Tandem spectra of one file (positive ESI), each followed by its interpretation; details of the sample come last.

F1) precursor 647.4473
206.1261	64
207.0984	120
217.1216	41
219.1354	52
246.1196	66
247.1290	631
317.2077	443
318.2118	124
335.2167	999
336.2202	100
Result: Ion formula C36H64NaO8+; adduct and structure open. (p = 0.93). Observed at 6.4 min.
Annotated peaks: 335.2167 C18H32NaO4+ | 247.1290 C13H20NaO3+ | 217.1216 C14H17O2+ | 207.0984 C10H16NaO3+

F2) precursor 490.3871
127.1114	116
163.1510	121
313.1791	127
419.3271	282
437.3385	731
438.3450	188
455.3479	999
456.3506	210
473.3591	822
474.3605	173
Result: Likely formula C30H48O4 ([M+NH4]+, ion C30H52NO4+). (p = 0.92). Observed at 6.4 min.
Annotated peaks: 473.3591 C30H49O4+ loss of NH3 | 455.3479 C30H47O3+ loss of H2O + NH3 | 438.3450 C30H46O2+• | 437.3385 C30H45O2+ loss of 2 H2O + NH3 | 419.3271 C30H43O+ loss of H9NO3 | 127.1114 C8H15O+

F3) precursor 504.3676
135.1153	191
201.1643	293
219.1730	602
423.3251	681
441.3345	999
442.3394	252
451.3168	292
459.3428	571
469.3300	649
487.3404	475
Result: Likely formula C30H46O5 ([M+NH4]+, ion C30H50NO5+). (p = 0.95). Observed at 6.5 min.
Annotated peaks: 487.3404 C30H47O5+ loss of NH3 | 469.3300 C30H45O4+ loss of H2O + NH3 | 459.3428 C29H47O4+ loss of CH3NO | 451.3168 C30H43O3+ loss of 2 H2O + NH3 | 441.3345 C29H45O3+ loss of CH5NO2 | 219.1730 C15H23O+ | 135.1153 C10H15+

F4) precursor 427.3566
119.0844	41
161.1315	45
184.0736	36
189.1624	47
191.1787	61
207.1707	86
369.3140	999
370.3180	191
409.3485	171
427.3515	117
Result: Ion formula C29H47O2+; adduct and structure open. (p = 0.97). Observed at 6.8 min.
Annotated peaks: 427.3515 precursor | 369.3140 C26H41O+ loss of C3H6O | 191.1787 C14H23+ | 189.1624 C14H21+ | 119.0844 C9H11+

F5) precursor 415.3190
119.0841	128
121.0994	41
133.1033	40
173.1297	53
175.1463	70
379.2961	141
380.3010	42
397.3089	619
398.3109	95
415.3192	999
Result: Ion formula C27H43O3+; adduct and structure open. (p = 1.00). Observed at 6.8 min.
Annotated peaks: 415.3192 precursor | 397.3089 C27H41O2+ loss of H2O | 379.2961 C27H39O+ loss of 2 H2O | 175.1463 C13H19+ | 119.0841 C9H11+

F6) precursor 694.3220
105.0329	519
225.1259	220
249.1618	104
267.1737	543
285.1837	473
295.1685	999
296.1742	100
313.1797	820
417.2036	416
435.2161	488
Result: Ion formula C38H48NO11+; adduct and structure open. (p = 0.95). Observed at 6.8 min.
Annotated peaks: 435.2161 C30H29NO2+• | 417.2036 C27H29O4+ | 313.1797 C23H23N+• | 295.1685 C20H23O2+ | 285.1837 C19H25O2+ | 267.1737 C19H23O+ | 249.1618 C19H21+ | 225.1259 C16H17O+ | 105.0329 C7H5O+

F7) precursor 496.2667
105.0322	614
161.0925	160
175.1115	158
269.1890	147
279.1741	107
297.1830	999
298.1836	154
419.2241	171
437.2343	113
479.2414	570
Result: Likely formula C29H34O6 ([M+NH4]+, ion C29H38NO6+). Class: Prenol lipids. (p = 0.91). Observed at 7.0 min.
Annotated peaks: 479.2414 C29H35O6+ loss of NH3 | 297.1830 C20H25O2+ loss of C9H13NO4 | 269.1890 C19H25O+ | 175.1115 C12H15O+ | 105.0322 C7H5O+
Ranked candidates for C29H34O6 [M+NH4]+: CC(=O)OC1C(C)=CC2(OC(=O)c3ccccc3)C(=O)C(C)=CC3C(CCC4(C)OC4C12)C3(C)C (11%) | CC(=O)OC1C(C)=CC23C(=O)C(C=C(C)C(OC(=O)c4ccccc4)C12O)C1C(CC3C)C1(C)C (5%) | other (84%)

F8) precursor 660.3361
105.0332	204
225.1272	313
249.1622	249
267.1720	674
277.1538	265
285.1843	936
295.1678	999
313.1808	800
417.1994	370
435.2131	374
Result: Ion formula C35H50NO11+; adduct and structure open. (p = 0.99). Observed at 7.0 min.
Annotated peaks: 435.2131 C27H31O5+ | 313.1808 C23H23N+• | 295.1678 C20H23O2+ | 285.1843 C19H25O2+ | 267.1720 C19H23O+ | 249.1622 C19H21+ | 105.0332 C7H5O+

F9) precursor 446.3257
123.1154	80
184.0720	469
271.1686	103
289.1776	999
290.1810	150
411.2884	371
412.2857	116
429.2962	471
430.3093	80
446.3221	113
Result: Formula only (level 4): ion C27H44NO4+; adduct uncertain. Observed at 7.1 min.
Annotated peaks: 446.3221 precursor | 429.2962 C27H41O4+ loss of NH3 | 411.2884 C27H39O3+ loss of H2O + NH3 | 289.1776 C18H25O3+ loss of C9H19NO | 271.1686 C18H23O2+ loss of C9H21NO2 | 184.0720 C9H12O4+• | 123.1154 C9H15+

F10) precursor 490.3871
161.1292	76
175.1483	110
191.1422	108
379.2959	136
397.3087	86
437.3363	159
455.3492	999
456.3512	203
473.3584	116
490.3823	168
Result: Likely formula C30H48O4 ([M+NH4]+, ion C30H52NO4+). Class: Prenol lipids. (p = 0.97). Observed at 7.2 min.
Annotated peaks: 490.3823 precursor | 473.3584 C30H49O4+ loss of NH3 | 455.3492 C30H47O3+ loss of H2O + NH3 | 397.3087 C27H41O2+ loss of C3H11NO2 | 379.2959 C27H39O+ loss of C3H13NO3 | 191.1422 C13H19O+

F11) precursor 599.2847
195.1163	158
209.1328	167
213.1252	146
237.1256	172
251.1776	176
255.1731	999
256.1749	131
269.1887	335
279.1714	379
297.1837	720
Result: Likely formula C33H42O10 ([M+H]+, ion C33H43O10+). (p = 0.95). Observed at 7.3 min.
Annotated peaks: 297.1837 C20H25O2+ | 279.1714 C20H23O+ | 269.1887 C19H25O+ | 255.1731 C18H23O+ | 251.1776 C19H23+ | 237.1256 C17H17O+ | 213.1252 C15H17O+ | 195.1163 C15H15+

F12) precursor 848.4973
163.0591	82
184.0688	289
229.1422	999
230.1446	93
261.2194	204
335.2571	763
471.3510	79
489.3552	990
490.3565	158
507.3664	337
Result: Likely formula C42H70O16 ([M+NH4]+, ion C42H74NO16+). (p = 0.92). Observed at 7.3 min.
Annotated peaks: 507.3664 C30H51O6+ | 489.3552 C30H49O5+ | 335.2571 C21H35O3+ | 261.2194 C18H29O+ | 229.1422 C12H21O4+ | 163.0591 C6H11O5+

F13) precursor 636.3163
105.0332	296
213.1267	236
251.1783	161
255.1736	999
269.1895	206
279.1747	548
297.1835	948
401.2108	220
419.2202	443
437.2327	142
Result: Likely formula C36H42O9 ([M+NH4]+, ion C36H46NO9+). Class: Prenol lipids. (p = 0.97). Observed at 7.5 min.
Annotated peaks: 437.2327 C30H31NO2+• | 419.2202 C27H31O4+ | 297.1835 C20H25O2+ | 255.1736 C18H23O+ | 251.1783 C19H23+ | 213.1267 C15H17O+ | 105.0332 C7H5O+

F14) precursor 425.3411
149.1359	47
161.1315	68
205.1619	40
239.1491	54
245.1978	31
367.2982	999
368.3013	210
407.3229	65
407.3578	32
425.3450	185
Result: Ion formula C29H45O2+; adduct and structure open. (p = 0.95). Observed at 7.5 min.
Annotated peaks: 367.2982 C26H39O+ loss of C3H6O
Ranked candidates for C29H44O2 [M+H]+: CC=C1CC2(C)C3CCC4(C)C(C(C)CC(C)=O)CCC4(C)C3=CCC2C(C)(C)C1=O (38%) | Vaticinone, CC(=O)C=CCC(C)C1CCC2(C)C3CCC4C(C)(C)C(=O)CCC45CC35CCC12C (11%) | C=CCOC1CCC2CC(C3CCc4cc(OCCCCCC)ccc4C3)CCC2C1 (4%) | other (47%)

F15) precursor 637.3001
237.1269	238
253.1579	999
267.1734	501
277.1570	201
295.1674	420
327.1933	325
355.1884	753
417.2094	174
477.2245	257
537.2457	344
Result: Likely formula C36H44O10 ([M+H]+, ion C36H45O10+). (p = 0.93). Observed at 7.6 min.
Annotated peaks: 537.2457 C31H37O8+ loss of C5H8O2 | 477.2245 C29H33O6+ loss of C7H12O4 | 417.2094 C20H33O9+ | 355.1884 C22H27O4+ | 327.1933 C21H27O3+ | 295.1674 C20H23O2+ | 277.1570 C20H21O+ | 267.1734 C19H23O+ | 253.1579 C18H21O+ | 237.1269 C17H17O+

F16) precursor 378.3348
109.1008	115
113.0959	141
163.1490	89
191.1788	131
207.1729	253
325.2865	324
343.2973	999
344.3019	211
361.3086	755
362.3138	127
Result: Likely formula C24H40O2 ([M+NH4]+, ion C24H44NO2+). Class: Steroids and steroid derivatives. (p = 0.97). Observed at 7.7 min.
Annotated peaks: 361.3086 C24H41O2+ loss of NH3 | 343.2973 C24H39O+ loss of H2O + NH3 | 325.2865 C24H37+ loss of 2 H2O + NH3 | 207.1729 C14H23O+ loss of C10H21NO | 191.1788 C14H23+ loss of C10H21NO2 | 113.0959 C7H13O+ | 109.1008 C8H13+
Ranked candidates for C24H40O2 [M+NH4]+: Aglaiabbreviatin C, CC(=O)C1CCC2(C)C1CCC1C3(C)CCC(O)C(C)(C)C3CCC12C (14%) | other (86%)

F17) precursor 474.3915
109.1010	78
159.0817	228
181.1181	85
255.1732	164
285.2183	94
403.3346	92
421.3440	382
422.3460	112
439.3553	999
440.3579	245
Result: Likely formula C30H48O3 ([M+NH4]+, ion C30H52NO3+). (p = 0.97). Observed at 7.7 min.
Annotated peaks: 439.3553 C30H47O2+ loss of H2O + NH3 | 421.3440 C30H45O+ loss of 2 H2O + NH3 | 403.3346 C30H43+ loss of H9NO3 | 285.2183 C20H29O+ loss of C10H23NO2 | 255.1732 C18H23O+ | 109.1010 C8H13+

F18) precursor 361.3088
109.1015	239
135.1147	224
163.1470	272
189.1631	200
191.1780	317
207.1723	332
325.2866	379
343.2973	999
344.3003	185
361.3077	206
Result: Ion formula C24H41O2+; adduct and structure open. (p = 1.00) May be an in-source fragment of F16. Observed at 7.7 min.
Annotated peaks: 361.3077 precursor | 343.2973 C24H39O+ loss of H2O | 325.2866 C24H37+ loss of 2 H2O | 207.1723 C14H23O+ loss of C10H18O | 191.1780 C14H23+ loss of C10H18O2 | 189.1631 C14H21+ loss of C10H20O2 | 163.1470 C12H19+ loss of C12H22O2 | 109.1015 C8H13+

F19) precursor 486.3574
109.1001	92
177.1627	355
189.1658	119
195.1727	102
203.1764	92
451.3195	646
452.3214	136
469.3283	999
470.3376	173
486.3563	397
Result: Ion formula C30H48NO4+; adduct and structure open. (p = 1.00). Observed at 7.9 min.
Annotated peaks: 486.3563 precursor | 470.3376 C30H46O4+• | 469.3283 C30H45O4+ loss of NH3 | 451.3195 C30H43O3+ loss of H2O + NH3 | 195.1727 C13H23O+ | 177.1627 C13H21+ | 109.1001 C8H13+

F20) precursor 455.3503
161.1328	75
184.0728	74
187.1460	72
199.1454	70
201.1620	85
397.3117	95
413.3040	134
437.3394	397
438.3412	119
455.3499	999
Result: Ion formula C30H47O3+; adduct and structure open. (p = 0.99). Observed at 7.9 min.
Annotated peaks: 455.3499 precursor | 437.3394 C30H45O2+ loss of H2O | 413.3040 C27H41O3+ loss of C3H6 | 201.1620 C15H21+ | 187.1460 C14H19+

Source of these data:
Source: Euphorbia acanthothamnos
MS platform: maXis
Preparation in this study: Frozen whole plants ground, extracted with ethyl acetate then acetonitrile under sonication, redissolved at 10 mg/ml in methanol/acetonitrile 3:7 with ammonium formate; qTOF maXis II, ESI positive, reverse phase C18.
Run details: extract: ethyl acetate then acetonitrile; setting: botanical garden greenhouse; material: whole plant, pooled specimens; method: LC-MS/MS reverse phase C18, ESI positive, qTOF maXis II
Dataset: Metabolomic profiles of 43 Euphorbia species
Tags: Euphorbia, LC-MS
MassIVE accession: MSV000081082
